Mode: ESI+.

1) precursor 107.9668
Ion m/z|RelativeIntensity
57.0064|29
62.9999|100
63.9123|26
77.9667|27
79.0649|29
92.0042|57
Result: No confident match or formula. tR 1243 s. Collision energy 53.

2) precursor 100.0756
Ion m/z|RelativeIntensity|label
56.0499|2|
58.0655|11|C3H8N+ (C2H2O lost)
61.0287|13|
61.0400|19|
70.0653|6|C4H8N+ (CH2O lost)
72.0445|35|C3H6NO+ (C2H4 lost)
86.0599|4|
87.0680|100|
92.0036|2|
Result: Composition C5H10NO+; not identified further. Confidence 0.90. tR 1266 s. Collision energy 53.

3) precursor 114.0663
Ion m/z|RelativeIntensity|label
72.0445|2|C3H6NO+ (CH2N2 lost)
86.0714|7|C3H8N3+ (CO lost)
92.0020|1|
104.0820|3|
114.0664|100|C4H8N3O+ (precursor)
Result: Composition C4H8N3O+; not identified further. Confidence 1.00. tR 1236 s. Collision energy 53.
Candidates, with the chance of each: Creatinine, Cn1cc(O)nc1N as [M+H]+ 14% | Creatine, CN(CC(=O)O)C(=N)N as [M+H-H2O]+ 12% | something else 74%

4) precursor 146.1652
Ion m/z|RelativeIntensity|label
58.0654|6|C3H8N+ (C4H12N2 lost)
62.9294|32|
64.0161|7|
64.9272|6|
72.0809|100|C4H10N+ from *CCCCN
84.0539|5|
84.0808|14|
112.1122|17|
146.1657|7|C7H20N3+ (precursor)
Result: [M+H]+ of spermidine (C7H19N3); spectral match. NCCCCNCCCN. tR 1249 s. Collision energy 53.

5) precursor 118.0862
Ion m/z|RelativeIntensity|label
52.0186|75|C3H2N+ (C2H10O2 lost)
56.0500|46|C3H6N+ (C2H6O2 lost)
58.9569|21|
60.0409|19|
74.0602|100|C3H8NO+ (C2H4O lost)
79.0293|53|
103.0543|26|
Result: Composition C5H12NO2+; not identified further. Confidence 0.99. tR 1214 s. Collision energy 53.

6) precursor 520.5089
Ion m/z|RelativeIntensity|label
55.0547|23|C4H7+
57.0701|6|C4H9+
67.0543|22|C5H7+
69.0700|10|C5H9+
79.0543|15|C6H7+
81.0697|9|C6H9+
82.0653|6|C5H8N+
91.0541|6|C7H7+
93.0698|10|C7H9+
95.0491|5|C6H7O+
95.0855|6|C7H11+
264.2690|15|C18H34N+
280.2632|9|C18H34NO+
520.5094|100|C34H66NO2+ (precursor)
Result: Cer 18:1;O2/16:0, C34H67NO3, [M+H-H2O]+; ceramide by its class-specific fragments. tR 1256 s. Collision energy 53.

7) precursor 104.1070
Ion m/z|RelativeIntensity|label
57.0862|3|
58.0655|56|C3H8N+ (C2H6O lost)
60.0810|22|C3H10N+ (C2H4O lost)
69.0336|4|
86.0601|6|
86.0964|5|C5H12N+ (H2O lost)
87.0440|11|
104.1071|100|C5H14NO+ (precursor)
Result: Composition C5H14NO+; not identified further. Likely class: Organonitrogen compounds. Confidence 1.00. tR 1214 s. Collision energy 53.

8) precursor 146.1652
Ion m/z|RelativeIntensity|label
58.0654|6|C3H8N+ (C4H12N2 lost)
60.9835|5|
62.9293|26|
64.0160|13|
72.0809|100|C4H10N+ from *CCCCN
84.0809|18|
85.9141|6|
112.1123|22|
129.1387|13|C7H17N2+ (NH3 lost)
130.9767|6|
146.1652|9|C7H20N3+ (precursor)
Result: Neutral formula C7H19N3 ([M+H]+); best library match spermidine, SMILES C(CCN)NCCCCN. Class: Organic nitrogen compounds / Organonitrogen compounds. tR 1227 s. Collision energy 53.

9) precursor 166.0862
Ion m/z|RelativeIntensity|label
53.0387|3|C4H5+
79.0541|7|C6H7+ from *c1ccccc1
91.0543|7|C7H7+ benzyl/tropylium
93.0698|5|C7H9+ from *Cc1ccccc1
95.0493|9|C6H7O+ (C3H5NO lost)
103.0543|39|C8H7+ (CH5NO2 lost)
105.0451|3|
120.0809|100|C8H10N+ phenylalanine immonium
131.0491|2|
166.0865|5|C9H12NO2+ (precursor)
Result: Phenylalanine, C9H11NO2, [M+H]+, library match (level 2). SMILES NC(Cc1ccccc1)C(=O)O. tR 1239 s. Collision energy 53.

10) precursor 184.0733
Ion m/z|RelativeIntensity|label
60.0812|21|C3H10N+
71.0731|40|
86.0967|59|C5H12N+ (H3PO4 lost)
92.0026|34|
98.9846|72|H4O4P+ (C5H11N lost)
125.0006|64|C2H6O4P+ (C3H9N lost)
184.0735|100|C5H15NO4P+ (precursor)
Result: Composition C5H15NO4P+; not identified further. Confidence 1.00. tR 1237 s. Collision energy 53.

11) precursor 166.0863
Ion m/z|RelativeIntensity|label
53.0391|4|C4H5+
59.9963|3|
66.9016|3|
69.0028|4|
79.0543|6|C6H7+ from *c1ccccc1
87.9043|3|
91.0543|6|C7H7+ benzyl/tropylium
95.0490|12|C6H7O+ (C3H5NO lost)
103.0543|43|C8H7+ (CH5NO2 lost)
109.0958|3|
120.0810|100|C8H10N+ phenylalanine immonium
166.0862|5|C9H12NO2+ (precursor)
Result: Phenylalanine, C9H11NO2, [M+H]+, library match (level 2). SMILES NC(Cc1ccccc1)C(=O)O. tR 1262 s. Collision energy 53.

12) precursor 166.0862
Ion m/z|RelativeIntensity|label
53.0390|2|C4H5+
79.0544|4|C6H7+ from *c1ccccc1
91.0543|4|C7H7+ benzyl/tropylium
93.0702|5|C7H9+ from *Cc1ccccc1
95.0492|8|C6H7O+ (C3H5NO lost)
103.0544|32|C8H7+ (CH5NO2 lost)
120.0810|100|C8H10N+ phenylalanine immonium
166.0857|5|C9H12NO2+ (precursor)
Result: [M+H]+, C9H11NO2, NC(Cc1ccccc1)C(=O)O, Phenylalanine [level 2]. tR 1217 s. Collision energy 53.

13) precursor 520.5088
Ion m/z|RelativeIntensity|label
55.0548|17|C4H7+
57.0704|7|C4H9+
67.0544|20|C5H7+
69.0702|12|C5H9+
79.0545|16|C6H7+
81.0704|11|C6H9+
82.0655|13|C5H8N+
91.0544|7|C7H7+
93.0704|10|C7H9+
95.0496|11|C6H7O+
95.0859|6|C7H11+
264.2697|12|C18H34N+
280.2649|10|
520.5095|100|C34H66NO2+ (precursor)
Result: Lipid: Cer 18:1;O2/16:0 (C34H67NO3, [M+H-H2O]+). tR 1233 s. Collision energy 53.

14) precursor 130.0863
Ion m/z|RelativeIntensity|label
53.0026|5|C3HO+ (C3H11NO lost)
56.9236|4|
57.0703|39|C4H9+ (C2H3NO2 lost)
60.0561|5|
68.0583|4|
70.0651|7|C4H8N+ (C2H4O2 lost)
71.0130|91|C3H3O2+ (C3H9N lost)
72.0445|5|C3H6NO+ (C3H6O lost)
74.0966|40|C4H12N+ (C2O2 lost)
84.0808|53|C5H10N+ (CH2O2 lost)
85.0398|7|
88.0394|100|C3H6NO2+ (C3H6 lost)
89.0792|8|
130.0865|17|C6H12NO2+ (precursor)
Result: C6H12NO2+; most likely C6H11NO2 as [M+H]+. No structure assigned. Confidence 0.93. tR 1233 s. Collision energy 53.
Candidates for C6H11NO2 [M+H]+, with the chance of each: CC(C)NC(=O)C=CO (in silico) 9% | 3-propoxyprop-2-enamide, CCCOC=CC(N)=O 3% | 3-hydroxy-N-propylprop-2-enamide, CCCNC(=O)C=CO 3% | something else 85%

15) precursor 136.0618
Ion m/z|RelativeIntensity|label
91.0547|5|
92.0245|9|C4H2N3+ (CH4N2 lost)
94.0403|4|C4H4N3+ (CH2N2 lost)
95.0607|4|
119.0353|19|C5H3N4+ (NH3 lost)
133.1466|4|
136.0620|100|C5H6N5+ (precursor)
Result: Composition C5H6N5+; not identified further. Likely class: Imidazopyrimidines. Confidence 1.00. tR 1268 s. Collision energy 53.

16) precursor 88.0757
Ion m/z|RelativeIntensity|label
68.0500|2|
70.0653|28|C4H8N+ (H2O lost)
71.0130|11|
88.0758|100|C4H10NO+ (precursor)
Result: C4H10NO+; most likely C4H9NO as [M+H]+. No structure assigned. Confidence 0.93. tR 1262 s. Collision energy 53.
Candidates for C4H9NO [M+H]+, with the chance of each: 2-(1-Aziridinyl)ethanol, OCCN1CC1 15% | pyrrolidin-3-ol, OC1CCNC1 6% | Morpholine, C1COCCN1 6% | 3-aminobutan-2-one, CC(=O)C(C)N 4% | something else 69%

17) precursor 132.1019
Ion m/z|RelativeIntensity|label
86.0601|5|C4H8NO+ (C2H6O lost)
86.0965|100|C5H12N+ (CH2O2 lost)
90.0553|12|C3H8NO2+ (C3H6 lost)
115.0750|5|C6H11O2+ (NH3 lost)
116.0700|5|C5H10NO2+ (CH4 lost)
132.1021|7|C6H14NO2+ (precursor)
Result: C6H14NO2+; most likely C6H13NO2 as [M+H]+. No structure assigned. Likely class: Carboxylic acids and derivatives. Confidence 0.89. tR 1227 s. Collision energy 53.
Candidates for C6H13NO2 [M+H]+, with the chance of each: 2-(propylamino)propanoic acid, CCCNC(C)C(=O)O 7% | Leucine, CC(C)CC(N)C(=O)O 3% | something else 90%

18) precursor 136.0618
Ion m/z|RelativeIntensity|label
71.9495|4|
91.0544|11|
92.0247|11|C4H2N3+ (CH4N2 lost)
105.8735|4|
117.8708|6|
119.0353|21|C5H3N4+ (NH3 lost)
136.0620|100|C5H6N5+ (precursor)
Result: Composition C5H6N5+; not identified further. Confidence 1.00. tR 1223 s. Collision energy 53.

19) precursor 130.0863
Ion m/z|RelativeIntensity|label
56.0498|5|C3H6N+ (C3H6O2 lost)
57.0703|33|C4H9+ (C2H3NO2 lost)
70.0291|5|C3H4NO+ (C3H8O lost)
70.0654|6|C4H8N+ (C2H4O2 lost)
71.0129|60|C3H3O2+ (C3H9N lost)
74.0966|22|C4H12N+ (C2O2 lost)
84.0807|23|C5H10N+ (CH2O2 lost)
85.0395|15|
88.0394|100|C3H6NO2+ (C3H6 lost)
88.0757|7|C4H10NO+ (C2H2O lost)
89.0792|7|
130.0866|8|C6H12NO2+ (precursor)
Result: C6H12NO2+; most likely C6H11NO2 as [M+H]+. No structure assigned. Confidence 0.94. tR 1255 s. Collision energy 53.
Candidates for C6H11NO2 [M+H]+, with the chance of each: CC(C)NC(=O)C=CO (in silico) 9% | 3-propoxyprop-2-enamide, CCCOC=CC(N)=O 3% | 3-hydroxy-N-propylprop-2-enamide, CCCNC(=O)C=CO 3% | something else 85%

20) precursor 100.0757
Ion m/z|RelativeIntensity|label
56.0498|2|
58.0654|10|C3H8N+ (C2H2O lost)
59.0731|3|
61.0288|22|
61.0400|21|
70.0652|8|C4H8N+ (CH2O lost)
72.0446|39|C3H6NO+ (C2H4 lost)
86.0601|4|C4H8NO+ (CH2 lost)
87.0680|100|
Result: Composition C5H10NO+; not identified further. Confidence 0.90. tR 1236 s. Collision energy 53.

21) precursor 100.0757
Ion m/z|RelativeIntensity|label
56.0498|3|
57.0450|3|
58.0654|10|C3H8N+ (C2H2O lost)
61.0287|22|
61.0400|33|
70.0654|5|C4H8N+ (CH2O lost)
72.0445|33|C3H6NO+ (C2H4 lost)
74.0962|3|
87.0680|100|
92.0033|5|
Result: Composition C5H10NO+; not identified further. Confidence 0.90. tR 1214 s. Collision energy 53.

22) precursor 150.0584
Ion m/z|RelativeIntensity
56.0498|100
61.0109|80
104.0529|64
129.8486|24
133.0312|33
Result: Not annotated. tR 1242 s. Collision energy 53.

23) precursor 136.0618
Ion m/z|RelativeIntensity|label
75.9424|4|
91.0541|8|
92.0027|9|
92.0245|11|C4H2N3+ (CH4N2 lost)
106.0222|4|
119.0355|29|C5H3N4+ (NH3 lost)
136.0620|100|C5H6N5+ (precursor)
Result: Composition C5H6N5+; not identified further. Confidence 1.00. tR 1246 s. Collision energy 53.

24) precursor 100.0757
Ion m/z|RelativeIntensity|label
55.9807|2|
56.0499|2|
57.0448|2|
58.0654|9|C3H8N+ (C2H2O lost)
60.0442|2|
61.0287|22|
61.0399|25|
70.0652|7|C4H8N+ (CH2O lost)
72.0445|28|C3H6NO+ (C2H4 lost)
74.0966|3|
86.0603|4|C4H8NO+ (CH2 lost)
87.0680|100|
92.0018|3|
Result: Composition C5H10NO+; not identified further. Confidence 0.90. tR 1214 s. Collision energy 53.

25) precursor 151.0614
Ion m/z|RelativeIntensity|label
55.0294|5|C2H3N2+ (C4H4N2O lost)
78.1000|2|
79.0292|3|C4H3N2+ (C2H4N2O lost)
81.0445|2|C4H5N2+ (C2H2N2O lost)
82.0400|5|C3H4N3+ (C3H3NO lost)
87.0032|2|
89.9810|2|
91.8783|2|
94.0400|4|C4H4N3+ (C2H3NO lost)
110.0350|18|C4H4N3O+ (C2H3N lost)
124.0508|5|C5H6N3O+ (HCN lost)
133.0511|6|C6H5N4+ (H2O lost)
151.0616|100|C6H7N4O+ (precursor)
Result: Level 3: related to the [M+H]+ ion of Hypoxanthine, O=c1[nH]cnc2[nH]cnc12, with +CH2 (+14.0157 Da). Formula C6H6N4O, [M+H]+. The scaffold is a hypothesis. tR 1262 s. Collision energy 53.

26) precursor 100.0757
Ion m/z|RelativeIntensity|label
58.0655|9|C3H8N+ (C2H2O lost)
61.0287|17|
61.0400|22|
70.0652|5|C4H8N+ (CH2O lost)
72.0446|34|C3H6NO+ (C2H4 lost)
86.0600|2|
87.0680|100|
92.0011|3|
Result: Composition C5H10NO+; not identified further. Confidence 0.90. tR 1236 s. Collision energy 53.

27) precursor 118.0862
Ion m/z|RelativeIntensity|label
52.0187|68|C3H2N+ (C2H10O2 lost)
56.0500|49|C3H6N+ (C2H6O2 lost)
74.0603|100|C3H8NO+ (C2H4O lost)
79.0296|41|
103.0545|52|
112.8948|30|
Result: Composition C5H12NO2+; not identified further. Confidence 0.99. tR 1211 s. Collision energy 53.

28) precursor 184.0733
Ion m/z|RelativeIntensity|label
71.0732|34|
86.0966|62|C5H12N+ (H3PO4 lost)
92.0035|23|
95.0483|15|
98.9843|51|H4O4P+ (C5H11N lost)
125.0003|80|C2H6O4P+ (C3H9N lost)
184.0739|100|C5H15NO4P+ (precursor)
Result: C5H15NO4P, seen as [M]+; assigned to Phosphocholine, C[N+](C)(C)CCOP(=O)([O-])O. Confidence 0.93. tR 1266 s. Collision energy 53.
Candidates for C5H14NO4P [M]+, with the chance of each: Phosphocholine, C[N+](C)(C)CCOP(=O)([O-])O 93% | something else 7%

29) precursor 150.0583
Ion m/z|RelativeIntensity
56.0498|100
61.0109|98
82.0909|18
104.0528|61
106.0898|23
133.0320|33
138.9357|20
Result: No annotation. tR 1220 s. Collision energy 53.

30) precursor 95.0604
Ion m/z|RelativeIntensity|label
53.9979|3|
54.0343|100|C3H4N+ (C2H3N lost)
55.0421|2|
95.0606|4|C5H7N2+ (precursor)
Result: Composition C5H7N2+; not identified further. May be an in-source fragment. Confidence 1.00. tR 1223 s. Collision energy 53.

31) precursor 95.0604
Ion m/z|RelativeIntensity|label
53.9979|2|
54.0343|100|C3H4N+ (C2H3N lost)
55.0421|2|
95.0607|5|C5H7N2+ (precursor)
Result: Composition C5H7N2+; not identified further. Confidence 1.00. tR 1246 s. Collision energy 53.

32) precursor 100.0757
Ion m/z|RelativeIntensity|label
53.0129|2|
56.0495|2|
58.0654|9|C3H8N+ (C2H2O lost)
60.0446|3|
61.0287|25|
61.0400|27|
70.0655|3|
72.0445|34|C3H6NO+ (C2H4 lost)
86.0604|3|
87.0680|100|
Result: Composition C5H10NO+; not identified further. Confidence 0.90. tR 1259 s. Collision energy 53.

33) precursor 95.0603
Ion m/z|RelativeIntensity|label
53.9978|2|
54.0343|100|C3H4N+ (C2H3N lost)
55.0420|2|
95.0604|4|C5H7N2+ (precursor)
Result: Composition C5H7N2+; not identified further. Confidence 1.00. tR 1268 s. Collision energy 53.

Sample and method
Mass spectrometer: Thermo Q Exactive Orbitrap
Study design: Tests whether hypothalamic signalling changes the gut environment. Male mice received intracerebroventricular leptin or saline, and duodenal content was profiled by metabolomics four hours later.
Run details: run type: pooled QC; chromatography: HILIC; Merck SeQuant ZIC-HILIC (150 x 2.1 mm, 5 µm); material: Duodenum
Title: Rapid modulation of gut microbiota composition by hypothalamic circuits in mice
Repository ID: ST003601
